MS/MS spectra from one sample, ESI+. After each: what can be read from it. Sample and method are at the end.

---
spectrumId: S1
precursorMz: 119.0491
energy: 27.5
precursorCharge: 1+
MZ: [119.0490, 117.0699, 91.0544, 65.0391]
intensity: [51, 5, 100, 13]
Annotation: Ion formula C8H7O+; adduct and structure open.
Structure candidates, most likely first: Phenylacetic acid, O=C(O)Cc1ccccc1 as [M+H-H2O]+, p=30% | Benzofuran, c1ccc2occc2c1 as [M+H]+, p=9% | none of these, p=61%
Peaks: m/z 65.0391 C5H5+ (C3H2O lost) | m/z 91.0544 C7H7+ (CO lost) | m/z 119.0490 C8H7O+ (precursor)

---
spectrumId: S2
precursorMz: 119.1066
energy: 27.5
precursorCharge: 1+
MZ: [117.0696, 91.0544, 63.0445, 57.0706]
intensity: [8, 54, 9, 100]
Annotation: Likely formula C6H14O2 ([M+H]+, ion C6H15O2+). Likely class: Organooxygen compounds.
Structure candidates for C6H14O2 [M+H]+, most likely first: 2-Butoxyethanol, CCCCOCCO, p=29% | 2-[(2-methylpropan-2-yl)oxy]ethanol, CC(C)(C)OCCO, p=7% | 2-(2-methylpropoxy)ethanol, CC(C)COCCO, p=5% | none of these, p=59%
Peaks: m/z 57.0706 C4H9+ (C2H6O2 lost) | m/z 63.0445 C2H7O2+ (C4H8 lost)

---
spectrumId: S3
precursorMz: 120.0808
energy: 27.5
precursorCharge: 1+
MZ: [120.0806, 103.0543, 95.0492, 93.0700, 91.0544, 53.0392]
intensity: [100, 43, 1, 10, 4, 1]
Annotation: Ion formula C8H10N+; adduct and structure open.
Peaks: m/z 91.0544 C7H7+ (CH3N lost) | m/z 93.0700 C7H9+ (HCN lost) | m/z 103.0543 C8H7+ (NH3 lost) | m/z 120.0806 C8H10N+ (precursor)

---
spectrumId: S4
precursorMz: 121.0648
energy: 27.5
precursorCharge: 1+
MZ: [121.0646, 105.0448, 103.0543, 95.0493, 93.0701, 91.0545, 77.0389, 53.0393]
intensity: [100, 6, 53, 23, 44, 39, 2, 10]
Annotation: Ion formula C8H9O+; adduct and structure open.
Peaks: m/z 53.0393 C4H5+ (C4H4O lost) | m/z 77.0389 C6H5+ (C2H4O lost) | m/z 91.0545 C7H7+ (CH2O lost) | m/z 93.0701 C7H9+ (CO lost) | m/z 95.0493 C6H7O+ (C2H2 lost) | m/z 103.0543 C8H7+ (H2O lost) | m/z 121.0646 C8H9O+ (precursor)

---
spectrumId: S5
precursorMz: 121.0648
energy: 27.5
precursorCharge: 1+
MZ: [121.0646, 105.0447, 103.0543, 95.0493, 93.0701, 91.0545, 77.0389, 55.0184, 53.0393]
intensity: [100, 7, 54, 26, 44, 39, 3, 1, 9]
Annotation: Ion formula C8H9O+; adduct and structure open.
Peaks: m/z 53.0393 C4H5+ (C4H4O lost) | m/z 77.0389 C6H5+ (C2H4O lost) | m/z 91.0545 C7H7+ (CH2O lost) | m/z 93.0701 C7H9+ (CO lost) | m/z 95.0493 C6H7O+ (C2H2 lost) | m/z 103.0543 C8H7+ (H2O lost) | m/z 121.0646 C8H9O+ (precursor)

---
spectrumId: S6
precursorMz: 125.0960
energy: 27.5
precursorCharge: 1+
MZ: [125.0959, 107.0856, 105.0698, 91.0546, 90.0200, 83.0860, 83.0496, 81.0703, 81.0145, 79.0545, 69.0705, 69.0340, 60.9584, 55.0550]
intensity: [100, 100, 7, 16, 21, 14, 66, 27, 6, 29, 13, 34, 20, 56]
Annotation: Ion formula C8H13O+; adduct and structure open.
Peaks: m/z 55.0550 C4H7+ (C4H6O lost) | m/z 69.0340 C4H5O+ (C4H8 lost) | m/z 69.0705 C5H9+ (C3H4O lost) | m/z 79.0545 C6H7+ (C2H6O lost) | m/z 81.0703 C6H9+ (C2H4O lost) | m/z 83.0496 C5H7O+ (C3H6 lost) | m/z 83.0860 C6H11+ (C2H2O lost) | m/z 91.0546 C7H7+ (CH6O lost) | m/z 107.0856 C8H11+ (H2O lost) | m/z 125.0959 C8H13O+ (precursor)

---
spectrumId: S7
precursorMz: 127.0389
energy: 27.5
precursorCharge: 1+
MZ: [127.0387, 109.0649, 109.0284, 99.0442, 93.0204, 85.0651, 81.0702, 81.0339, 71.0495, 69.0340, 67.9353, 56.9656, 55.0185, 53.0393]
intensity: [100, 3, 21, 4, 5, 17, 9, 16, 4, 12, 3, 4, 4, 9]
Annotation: Ion formula C6H7O3+; adduct and structure open.
Peaks: m/z 53.0393 C4H5+ (C2H2O3 lost) | m/z 55.0185 C3H3O+ (C3H4O2 lost) | m/z 69.0340 C4H5O+ (C2H2O2 lost) | m/z 71.0495 C4H7O+ (C2O2 lost) | m/z 81.0339 C5H5O+ (CH2O2 lost) | m/z 99.0442 C5H7O2+ (CO lost) | m/z 109.0284 C6H5O2+ (H2O lost) | m/z 127.0387 C6H7O3+ (precursor)

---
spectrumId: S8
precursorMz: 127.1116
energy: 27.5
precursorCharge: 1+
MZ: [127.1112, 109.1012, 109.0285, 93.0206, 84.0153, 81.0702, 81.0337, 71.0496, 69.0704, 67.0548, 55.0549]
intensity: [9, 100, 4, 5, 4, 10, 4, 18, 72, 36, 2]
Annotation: Likely formula C8H14O ([M+H]+, ion C8H15O+).
Peaks: m/z 67.0548 C5H7+ (C3H8O lost) | m/z 69.0704 C5H9+ (C3H6O lost) | m/z 71.0496 C4H7O+ (C4H8 lost) | m/z 81.0702 C6H9+ (C2H6O lost) | m/z 109.1012 C8H13+ (H2O lost) | m/z 127.1112 C8H15O+ (precursor)

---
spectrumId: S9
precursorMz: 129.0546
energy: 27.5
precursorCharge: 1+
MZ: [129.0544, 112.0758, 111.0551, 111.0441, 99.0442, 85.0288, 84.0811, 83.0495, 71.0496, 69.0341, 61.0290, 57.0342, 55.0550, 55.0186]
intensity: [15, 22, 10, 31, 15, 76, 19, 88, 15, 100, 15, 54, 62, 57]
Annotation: Monomethyl glutaric acid, C6H10O4, [M+H-H2O]+, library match (level 2). SMILES COC(=O)CCCC(=O)O. (Organic acids and derivatives > Hydroxy acids and derivatives).
Peaks: m/z 55.0186 C3H3O+ (C3H6O2 lost) | m/z 55.0550 C4H7+ (C2H2O3 lost) | m/z 57.0342 C3H5O+ (C3H4O2 lost) | m/z 61.0290 C2H5O2+ (C4H4O lost) | m/z 69.0341 C4H5O+ (C2H4O2 lost) | m/z 71.0496 C4H7O+ (C2H2O2 lost) | m/z 83.0495 C5H7O+ (CH2O2 lost) | m/z 85.0288 C4H5O2+ (C2H4O lost) | m/z 99.0442 C5H7O2+ (CH2O lost) | m/z 111.0441 C6H7O2+ (H2O lost) | m/z 129.0544 C6H9O3+ (precursor)

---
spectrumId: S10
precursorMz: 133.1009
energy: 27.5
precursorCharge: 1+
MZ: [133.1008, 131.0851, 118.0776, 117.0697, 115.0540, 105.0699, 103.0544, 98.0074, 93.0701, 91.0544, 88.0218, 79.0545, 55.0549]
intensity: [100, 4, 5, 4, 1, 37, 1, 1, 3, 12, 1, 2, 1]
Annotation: Ion formula C10H13+; adduct and structure open.
Peaks: m/z 79.0545 C6H7+ (C4H6 lost) | m/z 91.0544 C7H7+ (C3H6 lost) | m/z 93.0701 C7H9+ (C3H4 lost) | m/z 105.0699 C8H9+ (C2H4 lost) | m/z 117.0697 C9H9+ (CH4 lost) | m/z 118.0776 C9H10+• | m/z 133.1008 C10H13+ (precursor)

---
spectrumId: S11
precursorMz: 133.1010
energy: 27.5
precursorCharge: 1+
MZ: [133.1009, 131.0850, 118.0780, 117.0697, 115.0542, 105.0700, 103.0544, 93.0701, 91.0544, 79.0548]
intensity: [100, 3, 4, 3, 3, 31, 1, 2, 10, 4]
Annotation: Ion formula C10H13+; adduct and structure open. Likely class: Benzene and substituted derivatives.
Peaks: m/z 79.0548 C6H7+ (C4H6 lost) | m/z 91.0544 C7H7+ (C3H6 lost) | m/z 93.0701 C7H9+ (C3H4 lost) | m/z 105.0700 C8H9+ (C2H4 lost) | m/z 117.0697 C9H9+ (CH4 lost) | m/z 118.0780 C9H10+• | m/z 133.1009 C10H13+ (precursor)

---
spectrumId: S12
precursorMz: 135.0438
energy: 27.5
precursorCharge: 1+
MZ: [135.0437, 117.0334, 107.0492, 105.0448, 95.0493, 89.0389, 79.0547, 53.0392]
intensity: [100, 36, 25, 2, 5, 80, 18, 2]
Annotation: Ion formula C8H7O2+; adduct and structure open.
Peaks: m/z 79.0547 C6H7+ (C2O2 lost) | m/z 89.0389 C7H5+ (CH2O2 lost) | m/z 107.0492 C7H7O+ (CO lost) | m/z 117.0334 C8H5O+ (H2O lost) | m/z 135.0437 C8H7O2+ (precursor)

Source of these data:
Source given for the study: Nerium oleander
Instrument: Q Exactive
Study: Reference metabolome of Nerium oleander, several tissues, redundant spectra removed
